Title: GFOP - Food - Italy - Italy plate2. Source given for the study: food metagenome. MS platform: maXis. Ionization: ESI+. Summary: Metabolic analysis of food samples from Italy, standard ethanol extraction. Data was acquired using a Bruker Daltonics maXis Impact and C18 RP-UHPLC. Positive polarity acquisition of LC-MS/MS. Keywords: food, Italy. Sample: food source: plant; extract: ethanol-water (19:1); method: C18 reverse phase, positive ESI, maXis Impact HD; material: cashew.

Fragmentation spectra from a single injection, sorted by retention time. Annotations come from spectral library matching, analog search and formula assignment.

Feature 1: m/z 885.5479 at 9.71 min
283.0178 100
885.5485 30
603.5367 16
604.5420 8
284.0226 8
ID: Ion C45H83NaO13P+, likely [M+Na]+ of C45H83O13P; structure open. Likely class: Glycerophospholipids. Estimated probability 0.96.

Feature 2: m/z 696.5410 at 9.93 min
262.2519 100 C18H32N+
516.4803 27
263.2531 26
280.2636 16
601.5110 15 C39H69O4+ (loss of CH5NO4)
250.2520 11 C17H32N+
696.5377 9 C40H74NO8+ (precursor)
517.4820 9
534.4853 7 C34H64NO3+
518.4952 6
121.1011 5 C9H13+
519.4860 5 C38H63+
273.2628 5
597.4923 5
245.2238 4 C18H29+
598.4894 4
ID: Ion C40H74NO8+, likely [M+H]+ of C40H73NO8; structure open. Likely class: Sphingolipids. Estimated probability 0.97.

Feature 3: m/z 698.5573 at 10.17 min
262.2529 100 C18H32N+
601.5188 23 C39H69O4+ (loss of CH7NO4)
518.4910 22 C34H64NO2+
280.2619 22 C18H34NO+
263.2539 20
602.5236 13 C39H70O4+•
680.5515 10
519.4935 8
500.4830 6
603.5171 6 C35H71O7+ (loss of C5H5NO)
250.2478 5
281.2673 5
681.5569 5
599.5031 5 C39H67O4+ (loss of CH9NO4)
256.2626 5 C16H34NO+
251.2600 4
121.0988 4
575.5072 4
ID: Ion C40H76NO8+, likely [M+H]+ of C40H75NO8; structure open. Likely class: Sphingolipids. Estimated probability 0.96.

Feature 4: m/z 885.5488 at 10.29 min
283.0185 100
885.5500 28 C45H83NaO13P+ (precursor)
603.5334 16 C39H71O4+
604.5399 7
284.0207 7
625.5153 6
ID: Ion C45H83NaO13P+, likely [M+Na]+ of C45H83O13P; structure open. Likely class: Glycerophospholipids. Estimated probability 0.96.

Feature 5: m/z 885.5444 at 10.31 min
283.0180 100
885.5469 28 C45H83NaO13P+ (precursor)
603.5341 15 C39H71O4+
604.5362 9
284.0226 6
625.5187 4 C41H69O4+
ID: Ion C45H83NaO13P+, likely [M+Na]+ of C45H83O13P; structure open. Likely class: Glycerophospholipids. Estimated probability 0.96.

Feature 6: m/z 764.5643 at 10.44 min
764.5648 100 C42H79NNaO9+ (precursor)
625.5177 1 C41H69O4+
120.9648 1
164.0076 1 C6H5NaO4+•
577.5205 1 C40H67NO+•
723.4987 1
578.5198 1
ID: [M+Na]+ of HexCer 36:2;O3, C42H79NO9. Another ion of the same compound would help confirm this. Estimated probability 0.92.

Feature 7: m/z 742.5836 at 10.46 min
262.2523 100 C18H32N+
544.5084 22 C36H66NO2+
263.2549 20
562.5194 16 C36H68NO3+
280.2626 14 C18H34NO+
250.2518 12 C17H32N+
603.5353 11
545.5119 9
724.5742 6
563.5219 6
546.5224 6 C36H68NO2+
300.2903 5
532.5090 5 C35H66NO2+
245.2260 4 C18H29+
ID: Ion C42H80NO9+, likely [M+H]+ of C42H79NO9; structure open. Likely class: Sphingolipids. Estimated probability 1.00.

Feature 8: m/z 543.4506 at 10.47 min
176.0701 100 C10H10NO2+
175.0858 80 C10H11N2O+
193.0964 51 C10H13N2O2+
525.4429 29
543.4531 25 C34H59N2O3+ (precursor)
158.0597 17 C10H8NO+
191.0816 13 C10H11N2O2+
146.0595 12 C9H8NO+
177.0746 11
164.0711 9
148.0735 8 C9H10NO+
526.4477 7
194.0966 4
ID: Ion C34H59N2O3+, likely [M+H]+ of C34H58N2O3; structure open. Likely class: Indoles and derivatives. Estimated probability 0.95.
Chance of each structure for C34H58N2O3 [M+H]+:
  n-lignoceroyl-4,5-dihydroxytryptamine, CCCCCCCCCCCCCCCCCCCCCCCC(=O)NCCc1c[nH]c2ccc(O)c(O)c12 27%
  CCCCCCCCCCCCCCCCCCCCCCCC(=O)NCCc1c[nH]c2cc(O)c(O)cc12 (in silico) 6%
  CCCCCCCCCCCCCCCCCCCCCCCC(=O)NCCc1c[nH]c2c(O)cc(O)cc12 (in silico) 4%
  N-[2-(4,5-dihydroxy-1H-indol-2-yl)ethyl]tetracosanamide, CCCCCCCCCCCCCCCCCCCCCCCC(=O)NCCc1cc2c(O)c(O)ccc2[nH]1 4%
  other 59%

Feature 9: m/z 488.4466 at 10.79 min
121.0638 100 C8H9O+
488.4461 19 C32H58NO2+ (precursor)
138.0903 16 C8H12NO+
122.0669 7
ID: N-Tetracosanoyltyramine, C32H57NO2, [M+H]+, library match (level 2). SMILES CCCCCCCCCCCCCCCCCCCCCCCC(=O)NCCc1ccc(O)cc1 Chain isomers are possible. Belongs to Benzenoids > Phenols.

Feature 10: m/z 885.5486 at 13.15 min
283.0186 100
885.5479 27 C45H83NaO13P+ (precursor)
603.5345 17 C39H71O4+
284.0225 7
625.5175 5 C41H69O4+
604.5404 5
ID: Ion C45H83NaO13P+, likely [M+Na]+ of C45H83O13P; structure open. Likely class: Glycerophospholipids. Estimated probability 0.96.
